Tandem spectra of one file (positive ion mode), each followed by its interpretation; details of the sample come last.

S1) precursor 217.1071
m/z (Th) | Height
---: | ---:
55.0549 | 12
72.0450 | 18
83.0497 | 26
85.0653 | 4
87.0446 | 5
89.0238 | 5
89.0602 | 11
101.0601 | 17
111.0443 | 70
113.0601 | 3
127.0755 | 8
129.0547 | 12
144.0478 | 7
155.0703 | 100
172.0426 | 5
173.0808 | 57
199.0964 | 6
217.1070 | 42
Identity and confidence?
Ion formula C10H17O5+; adduct and structure open. Retention time: 228 s.
Peak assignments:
- m/z 55.0549 C4H7+
- m/z 83.0497 C5H7O+
- m/z 85.0653 C5H9O+
- m/z 87.0446 C4H7O2+
- m/z 89.0238 C3H5O3+
- m/z 89.0602 C4H9O2+
- m/z 101.0601 C5H9O2+
- m/z 111.0443 C6H7O2+
- m/z 127.0755 C7H11O2+
- m/z 129.0547 C6H9O3+
- m/z 155.0703 C8H11O3+
- m/z 173.0808 C8H13O4+
- m/z 199.0964 C10H15O4+
- m/z 217.1070 C10H17O5+ precursor

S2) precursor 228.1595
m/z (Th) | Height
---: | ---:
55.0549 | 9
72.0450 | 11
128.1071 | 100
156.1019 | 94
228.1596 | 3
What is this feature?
Ion formula C12H22NO3+; adduct and structure open. Retention time: 228 s.
Peak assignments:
- m/z 55.0549 C4H7+
- m/z 72.0450 C3H6NO+
- m/z 128.1071 C7H14NO+
- m/z 156.1019 C8H14NO2+
- m/z 228.1596 C12H22NO3+ precursor

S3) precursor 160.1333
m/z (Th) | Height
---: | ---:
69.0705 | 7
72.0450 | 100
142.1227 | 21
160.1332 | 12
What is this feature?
Ion formula C8H18NO2+; adduct and structure open. Retention time: 230 s.
Peak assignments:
- m/z 69.0705 C5H9+
- m/z 72.0450 C3H6NO+
- m/z 142.1227 C8H16NO+
- m/z 160.1332 C8H18NO2+ precursor

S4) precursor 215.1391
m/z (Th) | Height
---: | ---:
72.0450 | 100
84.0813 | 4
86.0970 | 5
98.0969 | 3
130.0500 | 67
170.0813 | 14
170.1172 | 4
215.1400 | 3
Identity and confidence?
Ion formula C10H19N2O3+; adduct and structure open. Retention time: 230 s.
Peak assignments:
- m/z 72.0450 C3H6NO+
- m/z 84.0813 C5H10N+
- m/z 86.0970 C5H12N+
- m/z 130.0500 C5H8NO3+
- m/z 170.0813 C8H12NO3+
- m/z 215.1400 C10H19N2O3+ precursor

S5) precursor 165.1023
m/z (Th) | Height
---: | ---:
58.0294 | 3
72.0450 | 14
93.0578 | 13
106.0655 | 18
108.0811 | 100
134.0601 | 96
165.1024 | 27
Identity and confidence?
Ion C9H13N2O+, likely [M+H]+ of C9H12N2O; structure open. Retention time: 232 s.
Peak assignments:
- m/z 72.0450 C3H6NO+
- m/z 93.0578 C6H7N+•
- m/z 106.0655 C7H8N+
- m/z 108.0811 C7H10N+
- m/z 134.0601 C8H8NO+
- m/z 165.1024 C9H13N2O+ precursor
Structure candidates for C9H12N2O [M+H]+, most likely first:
- 1,3-dimethyl-1-phenylurea, CNC(=O)N(C)c1ccccc1, p=24%
- something else, p=76%

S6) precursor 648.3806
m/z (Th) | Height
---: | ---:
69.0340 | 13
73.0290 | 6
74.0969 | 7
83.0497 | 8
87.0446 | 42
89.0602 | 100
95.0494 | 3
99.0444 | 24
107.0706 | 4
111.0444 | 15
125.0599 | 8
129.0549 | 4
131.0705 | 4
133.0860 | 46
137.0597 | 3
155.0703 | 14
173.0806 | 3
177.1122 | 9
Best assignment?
Ion C28H58NO15+, likely [M+NH4]+ of C28H54O15; structure open. Retention time: 232 s.
Peak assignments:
- m/z 69.0340 C4H5O+
- m/z 73.0290 C3H5O2+
- m/z 83.0497 C5H7O+
- m/z 87.0446 C4H7O2+
- m/z 89.0602 C4H9O2+
- m/z 99.0444 C5H7O2+
- m/z 107.0706 C4H11O3+
- m/z 111.0444 C6H7O2+
- m/z 125.0599 C7H9O2+
- m/z 131.0705 C6H11O3+
- m/z 133.0860 C6H13O3+
- m/z 155.0703 C8H11O3+
- m/z 177.1122 C8H17O4+
Structure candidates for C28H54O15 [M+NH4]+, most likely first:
- OCCOCCOCCOCCOCCOCCOC1COC2C(OCCOCCOCCOCCOCCO)COC12 (in silico), p=14%
- something else, p=86%

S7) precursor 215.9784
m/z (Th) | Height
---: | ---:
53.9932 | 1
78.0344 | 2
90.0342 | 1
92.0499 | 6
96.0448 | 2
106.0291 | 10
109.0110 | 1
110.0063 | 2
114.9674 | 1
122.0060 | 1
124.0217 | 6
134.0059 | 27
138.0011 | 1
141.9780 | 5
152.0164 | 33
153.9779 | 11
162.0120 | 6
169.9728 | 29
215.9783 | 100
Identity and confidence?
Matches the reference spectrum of 2-Benzothiazolesulfonic acid. Formula C7H5NO3S2, ion [M+H]+, structure O=S(=O)(O)c1nc2ccccc2s1. Compound class: Organoheterocyclic compounds > Benzothiazoles. Retention time: 233 s.
Peak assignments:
- m/z 78.0344 C5H4N+
- m/z 90.0342 C6H4N+
- m/z 92.0499 C6H6N+
- m/z 96.0448 C5H6NO+
- m/z 106.0291 C6H4NO+
- m/z 109.0110 C6H5S+
- m/z 110.0063 C5H4NS+
- m/z 114.9674 C4H3S2+
- m/z 122.0060 C6H4NS+
- m/z 124.0217 C6H6NS+
- m/z 134.0059 C7H4NS+
- m/z 138.0011 C6H4NOS+
- m/z 141.9780 C5H4NS2+
- m/z 152.0164 C7H6NOS+
- m/z 153.9779 C6H4NS2+
- m/z 169.9728 C6H4NOS2+
- m/z 215.9783 C7H6NO3S2+ precursor

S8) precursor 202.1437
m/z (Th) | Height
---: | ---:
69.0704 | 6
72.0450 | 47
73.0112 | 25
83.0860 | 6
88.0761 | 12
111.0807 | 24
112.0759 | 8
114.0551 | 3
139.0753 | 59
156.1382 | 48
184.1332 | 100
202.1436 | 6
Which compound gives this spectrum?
Ion C10H20NO3+, likely [M+H]+ of C10H19NO3; structure open. Retention time: 233 s.
Peak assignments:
- m/z 69.0704 C5H9+
- m/z 72.0450 C3H6NO+
- m/z 83.0860 C6H11+
- m/z 88.0761 C4H10NO+
- m/z 111.0807 C7H11O+
- m/z 112.0759 C6H10NO+
- m/z 139.0753 C8H11O2+
- m/z 156.1382 C9H18NO+
- m/z 184.1332 C10H18NO2+
- m/z 202.1436 C10H20NO3+ precursor
Structure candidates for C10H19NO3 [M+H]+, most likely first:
- 8-(dimethylamino)-8-oxooctanoic acid, CN(C)C(=O)CCCCCCC(=O)O (in silico), p=19%
- something else, p=81%

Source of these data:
Mass spectrometer: Q Exactive HF
Preparation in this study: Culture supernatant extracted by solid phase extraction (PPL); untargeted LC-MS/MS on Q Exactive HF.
Extract: solid phase extraction (PPL)
Material: culture supernatant
Data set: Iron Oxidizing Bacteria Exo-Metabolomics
Tags: Non-targeted Metabolomics, Iron Oxidizing Bacteria, Exo-Metabolome
